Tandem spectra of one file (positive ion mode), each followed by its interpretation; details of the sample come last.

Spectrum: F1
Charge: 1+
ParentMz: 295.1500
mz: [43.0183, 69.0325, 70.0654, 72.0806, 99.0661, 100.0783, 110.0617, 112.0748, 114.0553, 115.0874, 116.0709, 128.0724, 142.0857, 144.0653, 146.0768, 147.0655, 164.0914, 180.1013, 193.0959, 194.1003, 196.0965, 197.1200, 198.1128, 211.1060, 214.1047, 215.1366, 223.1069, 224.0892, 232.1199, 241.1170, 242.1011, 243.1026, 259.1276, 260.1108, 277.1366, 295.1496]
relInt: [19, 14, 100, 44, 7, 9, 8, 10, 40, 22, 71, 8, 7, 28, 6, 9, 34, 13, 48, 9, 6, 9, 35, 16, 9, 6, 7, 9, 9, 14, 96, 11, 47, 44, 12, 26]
Best ion formula, uncertain: C11H23N2O7+. Another ion of the same compound would help confirm this. (p = 0.82). It comes off at 57.3 min.
Annotated peaks: m/z 43.0183 C2H3O+ | m/z 69.0325 C4H5O+ | m/z 70.0654 C4H8N+ | m/z 72.0806 C4H10N+ | m/z 112.0748 C6H10NO+ | m/z 114.0553 C5H8NO2+ | m/z 115.0874 C5H11N2O+ | m/z 116.0709 C5H10NO2+ | m/z 142.0857 C7H12NO2+ | m/z 144.0653 C6H10NO3+ | m/z 147.0655 C6H11O4+ | m/z 164.0914 C6H14NO4+ | m/z 180.1013 C10H14NO2+ | m/z 193.0959 C10H13N2O2+ | m/z 196.0965 C10H14NO3+ (CH9NO4 lost) | m/z 198.1128 C10H16NO3+ (CH7NO4 lost) | m/z 223.1069 C11H15N2O3+ (H8O4 lost) | m/z 241.1170 C11H17N2O4+ (3 H2O lost) | m/z 242.1011 C11H16NO5+ (2 H2O + NH3 lost) | m/z 259.1276 C11H19N2O5+ (2 H2O lost) | m/z 295.1496 C11H23N2O7+ (precursor)

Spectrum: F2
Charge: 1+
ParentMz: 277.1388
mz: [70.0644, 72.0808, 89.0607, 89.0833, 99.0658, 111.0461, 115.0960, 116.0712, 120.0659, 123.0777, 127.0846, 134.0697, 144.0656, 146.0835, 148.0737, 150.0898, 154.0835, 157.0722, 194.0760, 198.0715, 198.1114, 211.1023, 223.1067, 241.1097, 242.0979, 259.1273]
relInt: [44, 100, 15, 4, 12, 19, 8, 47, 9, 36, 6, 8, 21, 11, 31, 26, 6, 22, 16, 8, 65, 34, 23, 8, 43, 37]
Best ion formula, uncertain: C11H21N2O6+. (p = 0.59). It comes off at 57.3 min.
Annotated peaks: m/z 70.0644 C4H8N+ | m/z 72.0808 C4H10N+ | m/z 89.0607 C4H9O2+ | m/z 116.0712 C5H10NO2+ | m/z 120.0659 C4H10NO3+ | m/z 144.0656 C6H10NO3+ | m/z 146.0835 C9H10N2+• | m/z 198.1114 C10H16NO3+ (CH5NO3 lost) | m/z 223.1067 C11H15N2O3+ (3 H2O lost) | m/z 259.1273 C11H19N2O5+ (H2O lost)

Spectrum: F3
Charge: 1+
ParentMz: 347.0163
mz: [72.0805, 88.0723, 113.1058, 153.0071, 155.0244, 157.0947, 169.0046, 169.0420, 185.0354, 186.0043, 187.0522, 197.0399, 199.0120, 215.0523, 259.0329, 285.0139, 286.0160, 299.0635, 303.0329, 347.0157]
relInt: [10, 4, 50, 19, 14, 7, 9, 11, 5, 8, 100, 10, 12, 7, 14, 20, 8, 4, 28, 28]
No confident match or formula. It comes off at 57.4 min.

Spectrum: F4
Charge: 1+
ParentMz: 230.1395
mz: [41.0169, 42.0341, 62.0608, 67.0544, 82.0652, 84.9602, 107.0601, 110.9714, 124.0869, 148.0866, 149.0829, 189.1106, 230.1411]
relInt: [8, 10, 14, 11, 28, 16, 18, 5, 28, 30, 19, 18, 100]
Ion formula C12H16N5+; adduct and structure open. Class: Diazines. (p = 0.94). It comes off at 57.4 min.
Annotated peaks: m/z 42.0341 C2H4N+ | m/z 67.0544 C5H7+ | m/z 82.0652 C5H8N+ | m/z 107.0601 C6H7N2+ | m/z 124.0869 C6H10N3+ | m/z 148.0866 C8H10N3+ (C4H6N2 lost) | m/z 149.0829 C7H9N4+ (C5H7N lost) | m/z 230.1411 C12H16N5+ (precursor)

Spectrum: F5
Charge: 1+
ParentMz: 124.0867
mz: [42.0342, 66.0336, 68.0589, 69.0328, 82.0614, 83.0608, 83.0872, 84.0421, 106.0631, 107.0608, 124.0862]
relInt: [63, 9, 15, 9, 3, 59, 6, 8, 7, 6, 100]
Ion formula C6H10N3+; adduct and structure open. (p = 0.98). It comes off at 57.6 min.
Annotated peaks: m/z 42.0342 C2H4N+ (C4H6N2 lost) | m/z 66.0336 C4H4N+ (C2H6N2 lost) | m/z 83.0608 C4H7N2+ (C2H3N lost) | m/z 107.0608 C6H7N2+ (NH3 lost) | m/z 124.0862 C6H10N3+ (precursor)

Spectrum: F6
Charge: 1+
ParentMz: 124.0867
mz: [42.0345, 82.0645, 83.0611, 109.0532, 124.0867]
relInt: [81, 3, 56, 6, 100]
Ion formula C6H10N3+; adduct and structure open. (p = 0.98). It comes off at 57.7 min.
Annotated peaks: m/z 42.0345 C2H4N+ (C4H6N2 lost) | m/z 82.0645 C5H8N+ (CH2N2 lost) | m/z 83.0611 C4H7N2+ (C2H3N lost) | m/z 124.0867 C6H10N3+ (precursor)

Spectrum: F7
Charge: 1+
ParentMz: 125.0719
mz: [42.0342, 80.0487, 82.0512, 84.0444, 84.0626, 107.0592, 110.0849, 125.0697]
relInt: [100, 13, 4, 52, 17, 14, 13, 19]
Ion formula C6H9N2O+; adduct and structure open. (p = 0.91). It comes off at 57.7 min.
Annotated peaks: m/z 42.0342 C2H4N+ (C4H5NO lost) | m/z 80.0487 C5H6N+ (CH3NO lost) | m/z 84.0444 C4H6NO+ (C2H3N lost) | m/z 107.0592 C6H7N2+ (H2O lost) | m/z 125.0697 C6H9N2O+ (precursor)

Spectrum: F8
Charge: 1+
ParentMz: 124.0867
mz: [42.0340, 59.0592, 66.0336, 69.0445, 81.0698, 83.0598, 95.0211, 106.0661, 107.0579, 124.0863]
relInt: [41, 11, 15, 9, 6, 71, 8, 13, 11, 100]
Ion formula C6H10N3+; adduct and structure open. (p = 1.00). It comes off at 58.2 min.
Annotated peaks: m/z 42.0340 C2H4N+ (C4H6N2 lost) | m/z 66.0336 C4H4N+ (C2H6N2 lost) | m/z 69.0445 C3H5N2+ (C3H5N lost) | m/z 83.0598 C4H7N2+ (C2H3N lost) | m/z 124.0863 C6H10N3+ (precursor)

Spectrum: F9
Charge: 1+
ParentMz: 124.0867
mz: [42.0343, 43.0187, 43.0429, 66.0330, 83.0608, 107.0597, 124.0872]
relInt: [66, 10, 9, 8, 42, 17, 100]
Ion formula C6H10N3+; adduct and structure open. (p = 1.00). It comes off at 58.2 min.
Annotated peaks: m/z 42.0343 C2H4N+ (C4H6N2 lost) | m/z 66.0330 C4H4N+ (C2H6N2 lost) | m/z 83.0608 C4H7N2+ (C2H3N lost) | m/z 107.0597 C6H7N2+ (NH3 lost) | m/z 124.0872 C6H10N3+ (precursor)

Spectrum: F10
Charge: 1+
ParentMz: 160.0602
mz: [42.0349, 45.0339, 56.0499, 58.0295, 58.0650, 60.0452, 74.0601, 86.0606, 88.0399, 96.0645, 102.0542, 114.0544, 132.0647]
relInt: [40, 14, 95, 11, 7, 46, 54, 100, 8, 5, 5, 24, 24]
Ion formula C6H10NO4+; adduct and structure open. Class: Carboxylic acids and derivatives. (p = 0.99). It comes off at 58.2 min.
Annotated peaks: m/z 45.0339 C2H5O+ | m/z 56.0499 C3H6N+ | m/z 58.0295 C2H4NO+ | m/z 58.0650 C3H8N+ | m/z 60.0452 C2H6NO+ | m/z 74.0601 C3H8NO+ (C3H2O3 lost) | m/z 86.0606 C4H8NO+ (C2H2O3 lost) | m/z 88.0399 C3H6NO2+ (C3H4O2 lost) | m/z 102.0542 C4H8NO2+ (C2H2O2 lost) | m/z 114.0544 C5H8NO2+ (CH2O2 lost) | m/z 132.0647 C5H10NO3+ (CO lost)

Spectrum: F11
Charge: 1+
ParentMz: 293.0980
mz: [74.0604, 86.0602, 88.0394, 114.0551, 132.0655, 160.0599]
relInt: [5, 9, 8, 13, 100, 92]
Putatively EDTA (C10H16N2O8, [M+H]+): C(C(=O)O)N(CCN(CC(=O)O)CC(=O)O)CC(=O)O. It comes off at 58.3 min.
Annotated peaks: m/z 74.0604 C3H8NO+ | m/z 86.0602 C4H8NO+ | m/z 88.0394 C3H6NO2+ | m/z 114.0551 C5H8NO2+ | m/z 132.0655 C5H10NO3+ | m/z 160.0599 C6H10NO4+ from *CCN(CC(=O)O)CC(=O)O

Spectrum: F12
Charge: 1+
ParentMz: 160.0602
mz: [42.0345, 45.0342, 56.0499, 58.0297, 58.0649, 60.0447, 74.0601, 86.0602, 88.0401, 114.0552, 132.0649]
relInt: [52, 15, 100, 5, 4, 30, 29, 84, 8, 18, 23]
Ion formula C6H10NO4+; adduct and structure open. (p = 0.99). It comes off at 58.3 min.
Annotated peaks: m/z 42.0345 C2H4N+ | m/z 45.0342 C2H5O+ | m/z 56.0499 C3H6N+ | m/z 58.0297 C2H4NO+ | m/z 58.0649 C3H8N+ | m/z 60.0447 C2H6NO+ | m/z 74.0601 C3H8NO+ (C3H2O3 lost) | m/z 86.0602 C4H8NO+ (C2H2O3 lost) | m/z 88.0401 C3H6NO2+ (C3H4O2 lost) | m/z 114.0552 C5H8NO2+ (CH2O2 lost) | m/z 132.0649 C5H10NO3+ (CO lost)

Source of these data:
Source: Homo sapiens
Mass spectrometer: 6545 Q-TOF LC/MS
Dose: 15 uL injection
Project: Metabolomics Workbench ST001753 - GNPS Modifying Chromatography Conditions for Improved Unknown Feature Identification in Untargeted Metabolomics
Tags: GNPS
